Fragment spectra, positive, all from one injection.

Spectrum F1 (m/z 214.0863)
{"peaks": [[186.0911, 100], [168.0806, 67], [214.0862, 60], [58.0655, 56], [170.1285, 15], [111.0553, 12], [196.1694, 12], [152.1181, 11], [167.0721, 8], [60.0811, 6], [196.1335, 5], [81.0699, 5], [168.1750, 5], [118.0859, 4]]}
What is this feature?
C13H12NO2+; most likely C13H11NO2 as [M+H]+. No structure assigned. Estimated probability 0.96. RT = 2.0 min.
Peak assignments: m/z 168.0806 C12H10N+ loss of CH2O2; m/z 186.0911 C12H12NO+ loss of CO; m/z 214.0862 precursor

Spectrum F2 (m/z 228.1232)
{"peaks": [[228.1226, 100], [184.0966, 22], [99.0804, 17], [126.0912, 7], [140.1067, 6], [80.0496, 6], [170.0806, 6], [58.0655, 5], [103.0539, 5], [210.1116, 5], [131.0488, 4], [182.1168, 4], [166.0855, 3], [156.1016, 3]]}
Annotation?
Composition C11H18NO4+; not identified further. Estimated probability 0.94. RT = 1.8 min.
Peak assignments: m/z 58.0655 C3H8N+; m/z 80.0496 C5H6N+; m/z 99.0804 C6H11O+; m/z 103.0539 C8H7+; m/z 126.0912 C7H12NO+; m/z 131.0488 C9H7O+ loss of C2H11NO3; m/z 140.1067 C8H14NO+ loss of C3H4O3; m/z 156.1016 C8H14NO2+ loss of C3H4O2; m/z 166.0855 C9H12NO2+ loss of C2H6O2; m/z 170.0806 C8H12NO3+ loss of C3H6O; m/z 182.1168 C10H16NO2+ loss of CH2O2; m/z 184.0966 C9H14NO3+ loss of C2H4O; m/z 210.1116 C11H16NO3+ loss of H2O; m/z 228.1226 precursor

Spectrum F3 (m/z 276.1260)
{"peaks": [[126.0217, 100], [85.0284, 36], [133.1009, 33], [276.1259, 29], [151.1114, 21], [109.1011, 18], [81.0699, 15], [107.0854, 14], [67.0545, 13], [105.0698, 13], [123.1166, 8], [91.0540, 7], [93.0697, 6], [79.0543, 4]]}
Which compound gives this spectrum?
Composition C12H22NO4S+; not identified further. Likely class: Fatty Acyls. Estimated probability 0.99. RT = 1.1 min.
Peak assignments: m/z 67.0545 C5H7+; m/z 79.0543 C6H7+; m/z 81.0699 C6H9+; m/z 85.0284 C4H5O2+; m/z 91.0540 C7H7+; m/z 93.0697 C7H9+; m/z 105.0698 C8H9+; m/z 107.0854 C8H11+; m/z 109.1011 C8H13+; m/z 126.0217 C2H8NO3S+; m/z 151.1114 C10H15O+; m/z 276.1259 precursor

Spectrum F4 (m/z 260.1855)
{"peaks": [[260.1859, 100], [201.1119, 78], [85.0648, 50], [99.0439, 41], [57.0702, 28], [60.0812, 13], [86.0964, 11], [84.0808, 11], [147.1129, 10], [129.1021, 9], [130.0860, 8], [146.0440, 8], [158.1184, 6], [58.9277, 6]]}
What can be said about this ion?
Composition C13H26NO4+; not identified further. Estimated probability 1.00. RT = 1.9 min.
Peak assignments: m/z 57.0702 C4H9+; m/z 60.0812 C3H10N+; m/z 84.0808 C5H10N+; m/z 85.0648 C5H9O+; m/z 86.0964 C5H12N+; m/z 99.0439 C5H7O2+; m/z 130.0860 C6H12NO2+; m/z 146.0440 C5H8NO4+; m/z 201.1119 C10H17O4+ loss of C3H9N; m/z 260.1859 precursor

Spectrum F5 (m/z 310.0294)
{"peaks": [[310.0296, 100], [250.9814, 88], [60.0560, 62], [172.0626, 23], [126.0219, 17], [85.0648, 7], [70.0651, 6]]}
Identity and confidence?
C11H13BrN5O+; most likely C11H12BrN5O as [M+H]+. No structure assigned. Estimated probability 0.97. RT = 1.9 min.
Possible structures for C11H12BrN5O [M+H]+ (probability): Monobromoisophakellin, NC1=NC23CCCN2C(=O)c2[nH]cc(Br)c2C3N1, p=26%; monobromophakellin, NC1=NC23CCCN2C(=O)c2cc(Br)cn2C3N1, p=4%; something else, p=70%
Peak assignments: m/z 70.0651 C4H8N+; m/z 85.0648 C5H9O+; m/z 250.9814 C10H8BrN2O+ loss of CH5N3; m/z 310.0296 precursor

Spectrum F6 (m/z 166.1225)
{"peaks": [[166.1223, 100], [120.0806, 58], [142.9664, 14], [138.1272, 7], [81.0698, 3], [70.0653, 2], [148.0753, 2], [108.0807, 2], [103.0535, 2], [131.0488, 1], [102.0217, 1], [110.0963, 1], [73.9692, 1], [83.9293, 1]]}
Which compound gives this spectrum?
Composition C10H16NO+; not identified further. Estimated probability 1.00. RT = 0.9 min.
Peak assignments: m/z 81.0698 C6H9+ loss of C4H7NO; m/z 120.0806 C8H10N+ loss of C2H6O; m/z 138.1272 C9H16N+ loss of CO; m/z 166.1223 precursor

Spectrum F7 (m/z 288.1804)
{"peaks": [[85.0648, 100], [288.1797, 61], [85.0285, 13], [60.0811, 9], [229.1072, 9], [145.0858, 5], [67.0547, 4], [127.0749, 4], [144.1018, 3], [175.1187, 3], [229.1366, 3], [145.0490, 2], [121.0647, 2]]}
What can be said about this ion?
Composition C14H26NO5+; not identified further. Estimated probability 1.00. RT = 1.1 min.
Peak assignments: m/z 60.0811 C3H10N+; m/z 67.0547 C5H7+; m/z 85.0285 C4H5O2+; m/z 85.0648 C5H9O+; m/z 145.0858 C7H13O3+; m/z 229.1072 C11H17O5+ loss of C3H9N; m/z 288.1797 precursor

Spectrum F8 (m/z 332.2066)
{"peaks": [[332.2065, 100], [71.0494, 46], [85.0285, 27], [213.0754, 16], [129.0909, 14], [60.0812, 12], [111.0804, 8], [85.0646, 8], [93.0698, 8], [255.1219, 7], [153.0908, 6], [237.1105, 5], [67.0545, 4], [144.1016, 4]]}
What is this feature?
Level 3: CAR 9:1;O2 | C16H29NO6 | [M+H]+. RT = 1.4 min.
Peak assignments: m/z 60.0812 C3H10N+; m/z 67.0545 C5H7+; m/z 71.0494 C4H7O+; m/z 85.0285 C4H5O2+; m/z 85.0646 C5H9O+; m/z 93.0698 C7H9+; m/z 111.0804 C7H11O+; m/z 129.0909 C7H13O2+; m/z 144.1016 C7H14NO2+; m/z 153.0908 C9H13O2+; m/z 255.1219 C13H19O5+ loss of C3H11NO; m/z 332.2065 precursor

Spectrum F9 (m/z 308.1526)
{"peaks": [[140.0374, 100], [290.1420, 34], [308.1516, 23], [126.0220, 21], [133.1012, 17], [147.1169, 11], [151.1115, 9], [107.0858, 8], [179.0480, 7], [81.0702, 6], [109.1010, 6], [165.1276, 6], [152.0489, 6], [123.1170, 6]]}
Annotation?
Ion formula probably C13H26NO5S+. Estimated probability 0.81. RT = 1.5 min.
Peak assignments: m/z 81.0702 C6H9+; m/z 107.0858 C8H11+; m/z 109.1010 C8H13+; m/z 126.0220 C2H8NO3S+; m/z 140.0374 C3H10NO3S+; m/z 147.1169 C11H15+; m/z 151.1115 C10H15O+; m/z 165.1276 C11H17O+; m/z 290.1420 C13H24NO4S+ loss of H2O; m/z 308.1516 precursor

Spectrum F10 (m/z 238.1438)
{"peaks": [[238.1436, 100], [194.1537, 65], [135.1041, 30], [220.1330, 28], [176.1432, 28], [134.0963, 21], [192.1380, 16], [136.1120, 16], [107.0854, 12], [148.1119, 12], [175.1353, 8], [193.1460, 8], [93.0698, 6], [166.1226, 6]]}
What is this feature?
C13H20NO3+; most likely C13H19NO3 as [M+H]+. No structure assigned. Estimated probability 0.84. RT = 1.2 min.
Peak assignments: m/z 93.0698 C7H9+; m/z 107.0854 C8H11+; m/z 134.0963 C9H12N+; m/z 135.1041 C9H13N+•; m/z 136.1120 C9H14N+; m/z 148.1119 C10H14N+ loss of C3H6O3; m/z 166.1226 C10H16NO+ loss of C3H4O2; m/z 175.1353 C12H17N+•; m/z 176.1432 C12H18N+ loss of CH2O3; m/z 192.1380 C12H18NO+ loss of CH2O2; m/z 193.1460 C12H19NO+•; m/z 194.1537 C12H20NO+ loss of CO2; m/z 220.1330 C13H18NO2+ loss of H2O; m/z 238.1436 precursor

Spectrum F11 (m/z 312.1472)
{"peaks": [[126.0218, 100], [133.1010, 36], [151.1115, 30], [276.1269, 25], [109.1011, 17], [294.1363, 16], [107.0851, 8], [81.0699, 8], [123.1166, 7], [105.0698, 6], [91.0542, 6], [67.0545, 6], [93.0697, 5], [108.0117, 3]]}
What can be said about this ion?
C12H26NO6S+; most likely C12H25NO6S as [M+H]+. No structure assigned. Likely class: Fatty Acyls. Estimated probability 0.99. RT = 1.1 min.
Peak assignments: m/z 67.0545 C5H7+; m/z 81.0699 C6H9+; m/z 91.0542 C7H7+; m/z 93.0697 C7H9+; m/z 105.0698 C8H9+; m/z 107.0851 C8H11+; m/z 109.1011 C8H13+; m/z 126.0218 C2H8NO3S+; m/z 151.1115 C10H15O+; m/z 276.1269 C12H22NO4S+ loss of 2 H2O; m/z 294.1363 C12H24NO5S+ loss of H2O

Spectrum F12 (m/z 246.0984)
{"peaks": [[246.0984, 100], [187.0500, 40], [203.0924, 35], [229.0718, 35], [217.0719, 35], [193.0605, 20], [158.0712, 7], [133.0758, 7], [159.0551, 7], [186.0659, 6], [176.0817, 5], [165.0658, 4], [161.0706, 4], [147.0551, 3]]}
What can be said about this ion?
C11H12N5O2+; most likely C11H11N5O2 as [M+H]+. No structure assigned. Estimated probability 1.00. RT = 0.9 min.
Possible structures for C11H11N5O2 [M+H]+ (probability): N=C1NC(=O)C(=C2CCNC(=O)c3[nH]ccc32)N1, p=50%; NC1=NC(=C2CNC(=O)c3[nH]ccc3C2)C(=O)N1, p=6%; something else, p=44%
Peak assignments: m/z 133.0758 C8H9N2+; m/z 147.0551 C8H7N2O+ loss of C3H5N3O; m/z 158.0712 C9H8N3+ loss of C2H4N2O2; m/z 159.0551 C9H7N2O+ loss of C2H5N3O; m/z 161.0706 C9H9N2O+ loss of C2H3N3O; m/z 165.0658 C8H9N2O2+ loss of C3H3N3; m/z 176.0817 C9H10N3O+ loss of C2H2N2O; m/z 186.0659 C10H8N3O+ loss of CH4N2O; m/z 187.0500 C10H7N2O2+ loss of CH5N3; m/z 203.0924 C10H11N4O+ loss of HNCO; m/z 217.0719 C10H9N4O2+ loss of CH3N; m/z 229.0718 C11H9N4O2+ loss of NH3; m/z 246.0984 precursor

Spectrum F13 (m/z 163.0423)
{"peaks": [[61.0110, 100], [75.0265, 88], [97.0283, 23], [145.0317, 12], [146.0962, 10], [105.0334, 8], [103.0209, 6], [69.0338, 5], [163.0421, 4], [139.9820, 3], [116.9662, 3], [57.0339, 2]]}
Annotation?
Composition C6H11O3S+; not identified further. Estimated probability 1.00. RT = 1.1 min.
Peak assignments: m/z 61.0110 C2H5S+; m/z 69.0338 C4H5O+ loss of C2H6O2S; m/z 75.0265 C3H7S+ loss of C3H4O3; m/z 97.0283 C5H5O2+ loss of CH6OS; m/z 103.0209 C4H7OS+ loss of C2H4O2; m/z 145.0317 C6H9O2S+ loss of H2O; m/z 163.0421 precursor

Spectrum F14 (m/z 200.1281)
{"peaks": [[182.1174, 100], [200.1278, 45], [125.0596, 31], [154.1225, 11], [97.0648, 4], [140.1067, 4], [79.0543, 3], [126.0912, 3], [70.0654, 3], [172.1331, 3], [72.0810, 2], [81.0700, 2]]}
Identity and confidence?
Composition C10H18NO3+; not identified further. Estimated probability 0.99. RT = 1.4 min.
Peak assignments: m/z 125.0596 C7H9O2+ loss of C3H9NO; m/z 154.1225 C9H16NO+ loss of CH2O2; m/z 182.1174 C10H16NO2+ loss of H2O; m/z 200.1278 precursor

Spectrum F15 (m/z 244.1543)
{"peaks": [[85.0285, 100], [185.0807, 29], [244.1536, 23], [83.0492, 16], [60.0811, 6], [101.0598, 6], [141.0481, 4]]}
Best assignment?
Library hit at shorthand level: CAR 5:1 | C12H22NO4 | [M]+. (acylcarnitine). RT = 1.2 min.
Peak assignments: m/z 60.0811 C3H10N+; m/z 83.0492 C5H7O+; m/z 85.0285 C4H5O2+; m/z 101.0598 C5H9O2+; m/z 185.0807 C9H13O4+ loss of C3H9N; m/z 244.1536 precursor

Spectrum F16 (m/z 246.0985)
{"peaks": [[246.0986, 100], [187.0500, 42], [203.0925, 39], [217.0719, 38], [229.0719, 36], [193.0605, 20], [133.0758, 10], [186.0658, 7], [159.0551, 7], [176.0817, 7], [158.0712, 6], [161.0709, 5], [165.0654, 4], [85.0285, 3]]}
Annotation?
C11H12N5O2+; most likely C11H11N5O2 as [M+H]+. No structure assigned. Estimated probability 1.00. RT = 1.3 min.
Possible structures for C11H11N5O2 [M+H]+ (probability): N=C1NC(=O)C(=C2CCNC(=O)c3[nH]ccc32)N1, p=50%; NC1=NC(=C2CNC(=O)c3[nH]ccc3C2)C(=O)N1, p=6%; something else, p=44%
Peak assignments: m/z 85.0285 C4H5O2+; m/z 133.0758 C8H9N2+; m/z 158.0712 C9H8N3+ loss of C2H4N2O2; m/z 159.0551 C9H7N2O+ loss of C2H5N3O; m/z 161.0709 C9H9N2O+ loss of C2H3N3O; m/z 165.0654 C8H9N2O2+ loss of C3H3N3; m/z 176.0817 C9H10N3O+ loss of C2H2N2O; m/z 186.0658 C10H8N3O+ loss of CH4N2O; m/z 187.0500 C10H7N2O2+ loss of CH5N3; m/z 203.0925 C10H11N4O+ loss of HNCO; m/z 217.0719 C10H9N4O2+ loss of CH3N; m/z 229.0719 C11H9N4O2+ loss of NH3; m/z 246.0986 precursor

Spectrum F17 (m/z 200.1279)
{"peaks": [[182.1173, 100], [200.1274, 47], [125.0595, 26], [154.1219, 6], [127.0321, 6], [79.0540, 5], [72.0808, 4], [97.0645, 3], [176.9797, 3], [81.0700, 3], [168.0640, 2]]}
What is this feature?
Composition C10H18NO3+; not identified further. Estimated probability 0.99. RT = 1.0 min.
Peak assignments: m/z 72.0808 C4H10N+; m/z 79.0540 C6H7+; m/z 125.0595 C7H9O2+ loss of C3H9NO; m/z 154.1219 C9H16NO+ loss of CH2O2; m/z 182.1173 C10H16NO2+ loss of H2O; m/z 200.1274 precursor

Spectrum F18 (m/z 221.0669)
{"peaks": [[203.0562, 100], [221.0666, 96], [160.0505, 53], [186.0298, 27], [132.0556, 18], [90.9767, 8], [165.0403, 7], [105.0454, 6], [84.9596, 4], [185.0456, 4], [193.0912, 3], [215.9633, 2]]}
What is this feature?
C9H8N4O3, seen as [M+H]+. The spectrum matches 6-propionylpteridine-2,4(1H,3H)-dione, C(C)C(=O)c1cnc2[nH]c(=O)[nH]c(=O)c2n1 (MSI level 2). RT = 1.7 min.
Peak assignments: m/z 105.0454 C6H5N2+; m/z 132.0556 C7H6N3+ loss of C2H3NO3; m/z 160.0505 C8H6N3O+ loss of CH3NO2; m/z 165.0403 C6H5N4O2+ (piece *c1cnc2[nH]c(=O)[nH]c(=O)c2n1); m/z 185.0456 C9H5N4O+ loss of 2 H2O; m/z 203.0562 C9H7N4O2+ loss of H2O; m/z 221.0666 precursor

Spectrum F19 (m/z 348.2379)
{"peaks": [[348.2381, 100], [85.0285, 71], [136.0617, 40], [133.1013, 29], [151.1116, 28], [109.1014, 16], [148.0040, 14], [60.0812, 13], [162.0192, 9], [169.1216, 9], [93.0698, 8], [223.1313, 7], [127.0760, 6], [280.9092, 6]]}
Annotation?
acylcarnitine; CAR 10:0;O2; C17H33NO6; [M+H]+. The places of the oxygens and of any double bond are not determined. RT = 2.0 min.
Peak assignments: m/z 60.0812 C3H10N+; m/z 85.0285 C4H5O2+; m/z 93.0698 C7H9+; m/z 109.1014 C8H13+; m/z 127.0760 C7H11O2+; m/z 151.1116 C10H15O+; m/z 169.1216 C10H17O2+; m/z 348.2381 precursor

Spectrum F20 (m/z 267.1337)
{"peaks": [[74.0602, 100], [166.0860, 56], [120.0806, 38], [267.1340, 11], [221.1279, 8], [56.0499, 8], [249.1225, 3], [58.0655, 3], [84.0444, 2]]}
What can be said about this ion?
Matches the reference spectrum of H-Thr-Phe-OH. Formula C13H18N2O4, ion [M+H]+, structure CC(O)C(N)C(=O)NC(Cc1ccccc1)C(=O)O. RT = 0.9 min.
Peak assignments: m/z 56.0499 C3H6N+; m/z 58.0655 C3H8N+; m/z 74.0602 C3H8NO+; m/z 84.0444 C4H6NO+; m/z 120.0806 C8H10N+ phenylalanine immonium; m/z 166.0860 C9H12NO2+ (piece *NC(Cc1ccccc1)C(=O)O); m/z 221.1279 C12H17N2O2+ loss of CH2O2; m/z 249.1225 C13H17N2O3+ loss of H2O; m/z 267.1340 precursor

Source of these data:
Source given for the study: environmental samples
Instrument: Q Exactive
Method: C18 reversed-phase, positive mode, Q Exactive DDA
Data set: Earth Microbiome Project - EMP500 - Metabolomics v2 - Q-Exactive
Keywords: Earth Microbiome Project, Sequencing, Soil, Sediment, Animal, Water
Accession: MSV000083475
